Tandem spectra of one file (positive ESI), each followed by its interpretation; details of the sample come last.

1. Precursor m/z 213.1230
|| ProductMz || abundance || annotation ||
|| 84.960 || 3 ||  ||
|| 86.097 || 1 ||  ||
|| 88.076 || 6 || C4H10NO+ ||
|| 99.092 || 2 ||  ||
|| 112.112 || 2 ||  ||
|| 116.071 || 68 || C5H10NO2+ (C5H7NO lost) ||
|| 130.086 || 1 ||  ||
|| 167.119 || 2 ||  ||
|| 167.155 || 3 ||  ||
|| 181.133 || 2 ||  ||
|| 213.124 || 100 || precursor ||
Ion formula C10H17N2O3+; adduct and structure open. (p = 0.96). RT = 91 s

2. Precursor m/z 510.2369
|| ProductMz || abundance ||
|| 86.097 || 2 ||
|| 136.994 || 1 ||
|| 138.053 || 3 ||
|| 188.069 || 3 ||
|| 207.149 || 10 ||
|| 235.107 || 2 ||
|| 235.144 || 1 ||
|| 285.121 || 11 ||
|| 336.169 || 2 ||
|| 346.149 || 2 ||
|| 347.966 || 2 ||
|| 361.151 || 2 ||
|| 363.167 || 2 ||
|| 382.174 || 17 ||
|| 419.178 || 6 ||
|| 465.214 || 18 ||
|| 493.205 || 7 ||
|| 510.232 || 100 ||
Unassigned. RT = 91 s

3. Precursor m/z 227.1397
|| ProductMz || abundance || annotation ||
|| 80.050 || 2 ||  ||
|| 86.097 || 2 ||  ||
|| 90.977 || 1 ||  ||
|| 136.100 || 2 ||  ||
|| 137.108 || 6 || C8H13N2+ (C3H6O3 lost) ||
|| 149.108 || 31 || C9H13N2+ (C2H6O3 lost) ||
|| 153.102 || 1 ||  ||
|| 153.139 || 1 ||  ||
|| 161.108 || 3 || C10H13N2+ (CH6O3 lost) ||
|| 163.123 || 21 || C10H15N2+ (CH2O2 + H2O lost) ||
|| 165.103 || 5 || C9H13N2O+ (C2H6O2 lost) ||
|| 173.108 || 3 || C11H13N2+ (3 H2O lost) ||
|| 179.118 || 4 || C10H15N2O+ (CH4O2 lost) ||
|| 181.134 || 1 ||  ||
|| 191.118 || 51 || C11H15N2O+ (2 H2O lost) ||
|| 209.129 || 36 || C11H17N2O2+ (H2O lost) ||
|| 210.076 || 2 ||  ||
|| 227.139 || 100 || precursor ||
Ion C11H19N2O3+, likely [M+H]+ of C11H18N2O3; structure open. Likely class: Diazines. (p = 0.99). RT = 92 s.
Candidates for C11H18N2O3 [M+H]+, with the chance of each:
12% Cc1nc(C)c(CC(O)C(O)CO)nc1C (in silico)
88% something else

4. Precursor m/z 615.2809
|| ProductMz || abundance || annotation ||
|| 84.045 || 5 || C4H6NO+ ||
|| 84.081 || 12 || C5H10N+ ||
|| 101.071 || 3 ||  ||
|| 104.053 || 3 ||  ||
|| 129.102 || 24 || C6H13N2O+ ||
|| 133.032 || 3 ||  ||
|| 150.059 || 18 || C5H12NO2S+ ||
|| 181.097 || 7 || C9H13N2O2+ ||
|| 195.113 || 6 || C10H15N2O2+ ||
|| 205.098 || 5 || C11H13N2O2+ ||
|| 209.092 || 8 || C10H13N2O3+ ||
|| 222.124 || 13 || C11H16N3O2+ ||
|| 240.135 || 11 || C11H18N3O3+ ||
|| 247.111 || 100 ||  ||
|| 286.140 || 4 || C12H20N3O5+ ||
|| 351.167 || 9 || C16H23N4O5+ ||
|| 369.178 || 12 || C16H25N4O6+ ||
|| 615.282 || 30 || precursor ||
Ion C26H43N6O9S+, likely [M+H]+ of C26H42N6O9S; structure open. Likely class: Polypeptides. (p = 0.96). RT = 93 s.
Candidates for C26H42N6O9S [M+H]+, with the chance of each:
23% CSCCC(NC(=O)C1CCCN1C(=O)C(CCC(=O)O)NC(=O)C(CCCCN)NC(=O)C1CCC(=O)N1)C(=O)O (in silico)
77% something else

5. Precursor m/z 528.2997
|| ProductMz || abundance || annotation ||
|| 86.097 || 11 || C5H12N+ ||
|| 116.071 || 2 ||  ||
|| 118.086 || 11 || C5H12NO2+ ||
|| 171.113 || 7 || C8H15N2O2+ ||
|| 183.149 || 51 || C10H19N2O+ ||
|| 185.092 || 5 || C8H13N2O3+ ||
|| 199.108 || 10 || C9H15N2O3+ ||
|| 203.103 || 100 || C8H15N2O4+ ||
|| 211.144 || 33 || C11H19N2O2+ ||
|| 215.139 || 7 || C10H19N2O3+ ||
|| 217.119 || 50 || C9H17N2O4+ ||
|| 268.166 || 5 || C13H22N3O3+ ||
|| 294.181 || 2 ||  ||
|| 300.155 || 6 || C13H22N3O5+ ||
|| 312.192 || 36 || C15H26N3O4+ ||
|| 318.166 || 21 || C13H24N3O6+ ||
|| 431.226 || 4 ||  ||
|| 510.294 || 4 || C24H40N5O7+ (H2O lost) ||
Ion C24H42N5O8+, likely [M+H]+ of C24H41N5O8; structure open. Likely class: Polypeptides. (p = 0.95). RT = 94 s.
Candidates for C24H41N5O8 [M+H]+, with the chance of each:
13% CC(C)CC(NC(=O)C1CCCN1)C(=O)NC(C(=O)N1CCCC1C(=O)NC(C(=O)O)C(C)O)C(C)O (in silico)
5% CCC(C)C(NC(=O)C1CCCN1)C(=O)NC(C(=O)N1CCCC1C(=O)NC(C(=O)O)C(C)O)C(C)O (in silico)
82% something else

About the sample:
Species: Bacillus
Acquired on: Q Exactive
Sample: setting: 30 C incubation; strain: 6639; medium: M solid medium
Project: Bacillus 6639
